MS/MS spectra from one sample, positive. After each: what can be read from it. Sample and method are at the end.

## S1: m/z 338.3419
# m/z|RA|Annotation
338.3419|100|C22H44NO+ (precursor)
321.3155|49|C22H41O+ (NH3 lost)
303.3040|36|C22H39+ (H2O + NH3 lost)
177.1639|10|C13H21+
163.1482|9|C12H19+
149.1326|21|C11H17+
139.1118|9|C9H15O+
135.1168|30|C10H15+
128.1070|11|C7H14NO+
125.1324|10|C9H17+
125.0961|10|C8H13O+
123.1168|14|C9H15+
121.1013|24|C9H13+
114.0912|19|C6H12NO+
111.1170|25|C8H15+
111.0804|18|C7H11O+
109.1013|24|C8H13+
107.0856|15|C8H11+
102.0914|10|C5H12NO+
100.0760|16|C5H10NO+
97.1013|50|C7H13+
97.0650|14|C6H9O+
95.0856|33|C7H11+
93.0701|11|C7H9+
86.0600|9|C4H8NO+
85.1014|13|C6H13+
83.0857|51|C6H11+
81.0701|31|C6H9+
Interpretation: C22H44NO+; most likely C22H43NO as [M+H]+. No structure assigned. Class: Fatty Acyls. Confidence 0.96. Elutes at 5.6 min.

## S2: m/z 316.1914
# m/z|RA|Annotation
316.1919|6|C19H26NO3+ (precursor)
275.1619|12|
270.1836|3|
227.1434|31|C16H19O+ (C3H7NO2 lost)
209.1329|21|C16H17+
199.1484|3|
171.0809|5|C12H11O+
167.0848|2|
143.0857|92|C11H11+
128.0625|5|
90.0551|100|C3H8NO2+
Interpretation: Ion formula C19H26NO3+; adduct and structure open. Confidence 0.97. Elutes at 4.7 min.

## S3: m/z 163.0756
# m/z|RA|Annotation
163.0755|29|C10H11O2+ (precursor)
105.0336|100|C7H5O+ (C3H6O lost)
Interpretation: C10H11O2+; most likely C10H10O2 as [M+H]+. No structure assigned. Confidence 0.93. Elutes at 5.3 min.
Possible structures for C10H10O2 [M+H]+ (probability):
Allyl benzoate, C=CCOC(=O)c1ccccc1, p=37%
Benzoylacetone, CC(=O)CC(=O)c1ccccc1, p=19%
1-(7-methoxycyclohepta-1,3,4,6-tetraen-1-yl)ethanone, COC1=CC=C=CC=C1C(C)=O, p=14%
other, p=30%

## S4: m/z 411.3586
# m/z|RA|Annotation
411.3586|76|C24H47N2O3+ (precursor)
390.4554|3|
380.8575|3|
304.9436|3|
219.0096|3|
216.0023|3|
147.1130|27|C6H15N2O2+
131.9842|3|
130.0864|45|C6H12NO2+
129.1024|72|C6H13N2O+
95.0855|4|C7H11+
84.0810|100|C5H10N+
Interpretation: C24H47N2O3+; most likely C24H46N2O3 as [M+H]+. No structure assigned. Class: Carboxylic acids and derivatives. Confidence 1.00. Elutes at 5.1 min.

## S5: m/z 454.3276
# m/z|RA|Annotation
426.3331|85|C23H44N3O4+ (CO lost)
355.2562|7|
327.2651|40|C18H35N2O3+
300.2607|11|
296.2226|6|C17H30NO3+
284.2219|60|C16H30NO3+
282.2804|11|C18H36NO+
280.1444|6|
266.2117|53|C16H28NO2+
257.1855|36|C13H25N2O3+
256.2271|41|C15H30NO2+
239.2989|5|
239.1754|32|C13H23N2O2+
238.2170|80|C15H28NO+
211.1803|53|C12H23N2O+
197.1329|9|C15H17+
189.1233|41|C8H17N2O3+
170.1538|9|C10H20NO+
158.1181|23|C8H16NO2+
153.1273|39|C10H17O+
144.1020|24|C7H14NO2+
140.1435|54|C9H18N+
125.8316|5|
117.0692|6|C9H9+
112.1123|22|C7H14N+
93.0700|10|C7H9+
91.9080|7|
86.0966|100|C5H12N+
Interpretation: C24H44N3O5+; most likely C24H43N3O5 as [M+H]+. No structure assigned. Class: Peptidomimetics. Confidence 0.99. Elutes at 5.0 min.

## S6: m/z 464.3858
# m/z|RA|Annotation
464.3836|41|C27H50N3O3+ (precursor)
226.1551|72|C11H20N3O2+
220.2316|2|
209.1286|100|C11H17N2O2+
200.7841|2|
125.0710|11|C6H9N2O+
84.0810|5|C5H10N+
Interpretation: Ion formula C27H50N3O3+; adduct and structure open. Confidence 0.97. Elutes at 5.5 min.

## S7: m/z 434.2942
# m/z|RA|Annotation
382.9084|4|
358.2413|55|C19H36NO3S+ (C3H8O2 lost)
352.9130|4|
341.3708|4|
326.2700|46|C19H36NO3+
313.2742|9|C19H37O3+
296.2856|5|
280.2658|5|
264.1769|4|
256.2640|6|C16H34NO+
237.2198|5|
196.0639|80|C6H14NO4S+
179.0372|100|C6H11O4S+
178.0527|15|C6H12NO3S+
171.1815|4|
170.8965|4|
166.8615|4|
161.0270|7|C6H9O3S+
160.0429|27|C6H10NO2S+
133.0318|14|C5H9O2S+
132.0480|7|C5H10NOS+
122.0270|56|C3H8NO2S+
121.1009|4|C9H13+
120.0114|42|C3H6NO2S+
115.0207|5|C5H7OS+
114.0373|7|C5H8NS+
107.0162|7|C3H7O2S+
89.0057|19|C3H5OS+
Interpretation: C22H44NO5S+; most likely C22H43NO5S as [M+H]+. No structure assigned. Confidence 0.97. Elutes at 5.3 min.
Possible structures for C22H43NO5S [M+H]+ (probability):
CCCCCCCCCCCCCCCC(=O)NC(CSCC(O)CO)C(=O)O, p=50%
CCCCCCCCCCCCCCCC(=O)NC(CSC(CO)CO)C(=O)O, p=9%
other, p=41%

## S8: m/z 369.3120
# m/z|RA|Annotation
369.3118|100|C21H41N2O3+ (precursor)
306.2797|16|C20H36NO+ (CH5NO2 lost)
291.2735|3|
133.0971|20|C5H13N2O2+
116.0709|53|C5H10NO2+
115.9429|3|
115.0867|62|C5H11N2O+
Interpretation: Ion formula C21H41N2O3+; adduct and structure open. Confidence 1.00. Elutes at 4.9 min.

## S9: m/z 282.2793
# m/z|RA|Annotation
282.2789|100|C18H36NO+ (precursor)
265.2526|28|C18H33O+ (NH3 lost)
247.2421|37|C18H31+ (H2O + NH3 lost)
241.8850|6|
200.1590|5|
177.1644|7|
163.1486|9|
149.1328|13|C11H17+
135.1169|27|C10H15+
128.1074|8|C7H14NO+
121.1010|13|C9H13+
114.0914|20|C6H12NO+
111.1172|21|C8H15+
111.0806|11|C7H11O+
109.1011|10|C8H13+
100.0760|8|C5H10NO+
97.1014|39|C7H13+
95.0857|29|C7H11+
93.0701|7|C7H9+
86.8828|5|
83.0859|38|C6H11+
81.0701|13|C6H9+
Interpretation: Ion formula C18H36NO+; adduct and structure open. Class: Fatty Acyls. Possibly formed in the source. Confidence 1.00. Elutes at 5.7 min.

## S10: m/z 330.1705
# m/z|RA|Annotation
225.1278|100|C16H17O+
207.1169|22|C16H15+
197.1326|52|C15H17+
197.0960|3|
183.1172|16|C14H15+
181.1010|7|C14H13+
179.0854|7|C14H11+
172.0605|33|C7H10NO4+
169.1013|25|C13H13+
165.0705|6|C13H9+
155.0857|28|C12H11+
143.0853|3|
141.0700|26|C11H9+
129.0701|13|C10H9+
126.0553|17|C6H8NO2+
106.0501|16|C3H8NO3+
98.0599|3|
88.0395|2|
81.0700|3|
Interpretation: Ion formula C19H24NO4+; adduct and structure open. Class: Carboxylic acids and derivatives. Confidence 1.00. Elutes at 4.3 min.

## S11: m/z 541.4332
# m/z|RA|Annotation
496.3759|23|C27H50N3O5+ (C2H7N lost)
468.3797|83|C26H50N3O4+ (C3H7NO lost)
425.3381|19|C24H45N2O4+
383.2900|11|C21H39N2O4+
355.2952|33|C20H39N2O3+
312.2527|27|C18H34NO3+
294.2424|32|C18H32NO2+
284.2590|20|C17H34NO2+
271.2017|16|C14H27N2O3+
266.2477|49|C17H32NO+
253.1911|14|C14H25N2O2+
225.1965|19|C13H25N2O+
203.1391|47|C9H19N2O3+
198.1847|3|
181.1583|23|C12H21O+
163.1492|5|C12H19+
158.1176|30|C8H16NO2+
154.1592|26|C10H20N+
112.1121|18|C7H14N+
86.0965|100|C5H12N+
Interpretation: C29H57N4O5+; most likely C29H53N3O5 as [M+NH4]+. No structure assigned. Class: Peptidomimetics. Confidence 0.91. Elutes at 5.3 min.

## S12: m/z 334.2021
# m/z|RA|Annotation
334.2032|4|C19H28NO4+ (precursor)
316.1917|2|
211.1483|9|C16H19+
183.1168|14|C14H15+
169.1016|17|C13H13+
145.1017|9|C11H13+
143.0858|14|C11H11+
141.0697|13|C11H9+
129.0701|3|
106.0500|100|C3H8NO3+
88.0395|12|C3H6NO2+
Interpretation: C19H28NO4+; most likely C19H27NO4 as [M+H]+. No structure assigned. Confidence 0.76. Elutes at 4.5 min.

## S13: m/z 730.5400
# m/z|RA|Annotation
671.7338|5|
589.5193|100|C38H69O4+
533.7714|4|
369.0619|4|
368.1307|4|
329.6660|4|
184.0735|5|C5H15NO4P+
163.1476|4|
149.1326|4|C11H17+
147.1906|4|
135.1169|8|C10H15+
121.1015|13|C9H13+
111.1171|4|
109.1013|7|C8H13+
97.1016|7|C7H13+
95.0856|29|C7H11+
93.0699|8|C7H9+
83.0859|15|C6H11+
81.0701|19|C6H9+
79.0545|4|C6H7+
75.0195|3|
Interpretation: Ion formula C40H77NO8P+; adduct and structure open. Class: Glycerophospholipids. Confidence 1.00. Elutes at 5.6 min.

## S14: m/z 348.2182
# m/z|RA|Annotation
348.2183|2|C20H30NO4+ (precursor)
330.2071|3|
211.1486|7|C16H19+
183.1174|8|C14H15+
169.1015|12|C13H13+
155.0856|2|
145.1012|5|C11H13+
143.0861|9|C11H11+
141.0699|7|C11H9+
129.0699|2|
120.0657|100|C4H10NO3+
102.0551|42|C4H8NO2+
Interpretation: C20H30NO4+; most likely C20H29NO4 as [M+H]+. No structure assigned. Class: Carboxylic acids and derivatives. Confidence 0.71. Elutes at 4.7 min.

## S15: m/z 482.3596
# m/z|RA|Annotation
454.3644|68|C25H48N3O4+ (CO lost)
411.3222|6|C23H43N2O4+ (C3H5NO lost)
355.2957|39|C20H39N2O3+
312.2528|34|C18H34NO3+
294.2428|23|C18H32NO2+
286.1771|4|C13H24N3O4+
284.2574|34|C17H34NO2+
266.2476|52|C17H32NO+
257.1855|40|C13H25N2O3+
239.1759|26|C13H23N2O2+
211.1805|38|C12H23N2O+
189.1241|30|C8H17N2O3+
181.1583|40|C12H21O+
163.1478|6|C12H19+
158.1176|30|C8H16NO2+
144.1019|15|C7H14NO2+
140.1436|56|C9H18N+
121.1009|7|C9H13+
115.0869|48|C5H11N2O+
112.1121|22|C7H14N+
102.0547|6|C4H8NO2+
97.1015|4|
86.0966|100|C5H12N+
83.0858|7|C6H11+
Interpretation: C26H48N3O5+; most likely C26H47N3O5 as [M+H]+. No structure assigned. Class: Peptidomimetics. Confidence 0.92. Elutes at 5.2 min.

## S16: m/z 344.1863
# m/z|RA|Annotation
225.1277|100|C16H17O+
207.1170|24|C16H15+
197.1326|48|C15H17+
197.0960|2|
186.0761|20|C8H12NO4+
183.1167|14|C14H15+
181.1011|9|C14H13+
179.0857|7|C14H11+
169.1013|14|C13H13+
165.0697|5|C13H9+
155.0857|19|C12H11+
141.0701|20|C11H9+
140.0706|14|C7H10NO2+
129.0699|11|C10H9+
120.0656|21|C4H10NO3+
102.0551|11|C4H8NO2+
81.0700|7|C6H9+
Interpretation: Tentative composition C20H26NO4+. Confidence 0.69. Elutes at 4.4 min.

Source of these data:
Listed for the study as a whole: Pseudomonas, Bacillus
Acquired on: Q Exactive
Preparation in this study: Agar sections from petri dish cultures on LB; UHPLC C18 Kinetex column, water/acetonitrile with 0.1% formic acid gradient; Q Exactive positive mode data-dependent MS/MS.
Run details: time: 72 h; genotype: wild type; medium: LB agar
Study: Pseud Bac timecourse 2
